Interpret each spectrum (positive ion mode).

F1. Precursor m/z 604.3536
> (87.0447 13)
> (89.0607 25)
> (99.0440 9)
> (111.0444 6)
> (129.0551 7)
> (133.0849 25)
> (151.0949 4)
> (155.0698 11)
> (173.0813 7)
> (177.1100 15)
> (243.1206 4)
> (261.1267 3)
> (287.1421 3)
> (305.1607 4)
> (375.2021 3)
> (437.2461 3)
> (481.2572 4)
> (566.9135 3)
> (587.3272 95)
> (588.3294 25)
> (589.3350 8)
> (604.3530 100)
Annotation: Likely formula C26H50O14 ([M+NH4]+, ion C26H54NO14+). It comes off at 2.9 min.
Peak formulas, by exact mass: 87.0447 C4H7O2+ | 99.0440 C5H7O2+ | 111.0444 C6H7O2+ | 129.0551 C6H9O3+ | 133.0849 C6H13O3+ | 155.0698 C8H11O3+ | 173.0813 C8H13O4+ | 243.1206 C12H19O5+ | 587.3272 C26H51O14+ (loss of NH3) | 604.3530 precursor

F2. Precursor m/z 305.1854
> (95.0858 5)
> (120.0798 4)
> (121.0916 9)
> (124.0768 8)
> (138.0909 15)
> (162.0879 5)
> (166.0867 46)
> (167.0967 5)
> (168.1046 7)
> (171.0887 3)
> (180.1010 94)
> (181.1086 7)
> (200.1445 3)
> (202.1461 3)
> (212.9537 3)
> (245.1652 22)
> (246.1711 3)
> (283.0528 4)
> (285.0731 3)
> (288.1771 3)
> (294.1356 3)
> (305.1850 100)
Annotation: Ion formula C17H25N2O3+; adduct and structure open. It comes off at 3.2 min.
Peak formulas, by exact mass: 95.0858 C7H11+ | 120.0798 C8H10N+ (loss of C9H15NO3) | 138.0909 C8H12NO+ (loss of C9H13NO2) | 166.0867 C9H12NO2+ (loss of C8H13NO) | 180.1010 C10H14NO2+ (loss of C7H11NO) | 245.1652 C15H21N2O+ (loss of C2H4O2) | 305.1850 precursor

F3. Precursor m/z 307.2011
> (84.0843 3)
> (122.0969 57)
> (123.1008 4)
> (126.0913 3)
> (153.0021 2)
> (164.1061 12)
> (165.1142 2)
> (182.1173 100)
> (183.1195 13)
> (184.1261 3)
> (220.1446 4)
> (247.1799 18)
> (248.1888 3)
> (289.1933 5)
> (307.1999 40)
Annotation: Best ion formula, uncertain: C17H27N2O3+. It comes off at 3.8 min.
Peak formulas, by exact mass: 122.0969 C8H12N+ (loss of C9H15NO3) | 164.1061 C10H14NO+ (loss of C7H13NO2) | 182.1173 C10H16NO2+ (loss of C7H11NO) | 247.1799 C15H23N2O+ (loss of C2H4O2) | 307.1999 precursor

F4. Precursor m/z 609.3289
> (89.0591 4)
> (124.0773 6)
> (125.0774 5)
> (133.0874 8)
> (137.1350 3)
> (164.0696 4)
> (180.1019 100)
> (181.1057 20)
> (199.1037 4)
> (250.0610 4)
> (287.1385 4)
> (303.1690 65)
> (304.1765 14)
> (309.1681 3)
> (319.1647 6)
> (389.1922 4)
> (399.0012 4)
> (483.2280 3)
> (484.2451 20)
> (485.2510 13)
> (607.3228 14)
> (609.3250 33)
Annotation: Likely formula C33H44N4O7 ([M+H]+, ion C33H45N4O7+). Likely class: Tetrapyrroles and derivatives. It comes off at 3.9 min.
Peak formulas, by exact mass: 164.0696 C9H10NO2+ | 180.1019 C10H14NO2+ | 303.1690 C17H23N2O3+ | 304.1765 C14H26NO6+ | 319.1647 C17H23N2O4+ | 485.2510 C28H37O7+ (loss of C5H8N4) | 609.3250 precursor
Structure candidates for C33H44N4O7 [M+H]+, most likely first: 12% CCC1=C(C)C(Cc2[nH]c(Cc3[nH]c(CC4NC(=O)C(C)=C4CCO)c(C)c3CCC(=O)O)c(CCC(=O)O)c2C)NC1=O | 3% CCC1C(=O)NC(Cc2[nH]c(Cc3[nH]c(C=C4NC(=O)C(C)C4CC)c(C)c3CCC(=O)O)c(CCC(=O)O)c2C)C1=CO | 85% something else

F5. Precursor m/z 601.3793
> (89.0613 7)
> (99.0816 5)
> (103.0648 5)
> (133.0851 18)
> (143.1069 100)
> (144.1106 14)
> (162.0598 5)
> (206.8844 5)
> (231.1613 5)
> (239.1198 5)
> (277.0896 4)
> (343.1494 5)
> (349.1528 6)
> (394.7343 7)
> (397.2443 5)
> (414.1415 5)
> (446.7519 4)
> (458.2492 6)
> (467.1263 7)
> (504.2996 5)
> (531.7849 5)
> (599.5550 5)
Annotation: Ion formula C28H57O13+; adduct and structure open. It comes off at 4.4 min.
Peak formulas, by exact mass: 133.0851 C6H13O3+ | 143.1069 C8H15O2+ | 277.0896 C11H17O8+ | 397.2443 C18H37O9+
Structure candidates for C28H56O13 [M+H]+, most likely first: 7% CCC(C)(C)C(=O)OCCOCCOCCOCCOCCOCCOCCOCCOCCOCCOCCO | 3% CCCCCC(=O)OCCOCCOCCOCCOCCOCCOCCOCCOCCOCCOCCO | 90% something else

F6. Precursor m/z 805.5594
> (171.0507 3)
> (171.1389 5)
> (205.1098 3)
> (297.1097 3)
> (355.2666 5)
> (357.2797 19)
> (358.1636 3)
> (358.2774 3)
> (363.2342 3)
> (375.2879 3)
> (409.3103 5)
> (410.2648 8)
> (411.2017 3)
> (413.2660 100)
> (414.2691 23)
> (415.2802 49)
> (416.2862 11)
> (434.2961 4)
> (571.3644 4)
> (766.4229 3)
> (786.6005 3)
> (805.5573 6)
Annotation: Ion formula C48H78NaO8+; adduct and structure open. Another ion of the same compound would help confirm this. It comes off at 5.4 min.
Peak formulas, by exact mass: 357.2797 C24H37O2+ | 409.3103 C28H41O2+ | 415.2802 C24H40NaO4+ | 805.5573 precursor

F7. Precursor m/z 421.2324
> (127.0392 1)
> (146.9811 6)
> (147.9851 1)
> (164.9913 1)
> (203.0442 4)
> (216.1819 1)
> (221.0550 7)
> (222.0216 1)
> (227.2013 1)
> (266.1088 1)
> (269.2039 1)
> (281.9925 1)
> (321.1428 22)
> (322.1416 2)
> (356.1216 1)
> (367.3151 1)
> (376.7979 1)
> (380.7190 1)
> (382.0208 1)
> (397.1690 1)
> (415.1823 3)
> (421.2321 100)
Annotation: Ion formula C18H39NaO7P+; adduct and structure open. Likely class: Organic phosphoric acids and derivatives. It comes off at 6.1 min.
Peak formulas, by exact mass: 127.0392 C6H7O3+ | 146.9811 C2H5NaO4P+ | 164.9913 C2H7NaO5P+ | 203.0442 C6H13NaO4P+ | 221.0550 C6H15NaO5P+ | 321.1428 C12H27NaO6P+ (loss of C6H12O) | 421.2321 precursor

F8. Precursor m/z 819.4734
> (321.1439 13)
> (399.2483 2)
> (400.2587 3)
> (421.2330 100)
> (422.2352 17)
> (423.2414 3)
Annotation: Ion formula C36H78NaO14P2+; adduct and structure open. Likely class: Organic phosphoric acids and derivatives. It comes off at 6.1 min.

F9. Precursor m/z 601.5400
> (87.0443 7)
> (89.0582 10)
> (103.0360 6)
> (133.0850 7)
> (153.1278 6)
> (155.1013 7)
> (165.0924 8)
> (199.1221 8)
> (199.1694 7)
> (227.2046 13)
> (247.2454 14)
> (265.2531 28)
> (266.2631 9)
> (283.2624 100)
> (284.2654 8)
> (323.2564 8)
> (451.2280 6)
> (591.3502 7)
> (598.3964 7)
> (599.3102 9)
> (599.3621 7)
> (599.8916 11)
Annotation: Ion formula C36H73O6+; adduct and structure open. Likely class: Fatty Acyls. It comes off at 6.5 min.
Peak formulas, by exact mass: 87.0443 C4H7O2+ | 153.1278 C10H17O+ | 199.1694 C12H23O2+ | 265.2531 C18H33O+ | 283.2624 C18H35O2+ | 323.2564 C20H35O3+

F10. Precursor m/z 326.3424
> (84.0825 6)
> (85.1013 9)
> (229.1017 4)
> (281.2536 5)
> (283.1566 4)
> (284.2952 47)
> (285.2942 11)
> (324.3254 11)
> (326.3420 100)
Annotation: Ion formula C21H44NO+; adduct and structure open. It comes off at 8.4 min.
Peak formulas, by exact mass: 85.1013 C6H13+ | 284.2952 C18H38NO+ (loss of C3H6) | 326.3420 precursor
Structure candidates for C21H43NO [M+H]+, most likely first: 13% N-propan-2-yloctadecanamide, CCCCCCCCCCCCCCCCCC(=O)NC(C)C | 6% 16-methyl-N-propan-2-ylheptadecanamide, CC(C)CCCCCCCCCCCCCCC(=O)NC(C)C | 81% something else

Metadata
Organism: Homo sapiens
Acquired on: maXis
Preparation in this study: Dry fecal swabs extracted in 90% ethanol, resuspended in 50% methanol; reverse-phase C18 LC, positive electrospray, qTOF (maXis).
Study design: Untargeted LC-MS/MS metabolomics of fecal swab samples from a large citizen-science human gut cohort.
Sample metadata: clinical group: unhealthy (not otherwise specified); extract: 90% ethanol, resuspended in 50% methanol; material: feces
Project: AmericanGut3K dataset
MassIVE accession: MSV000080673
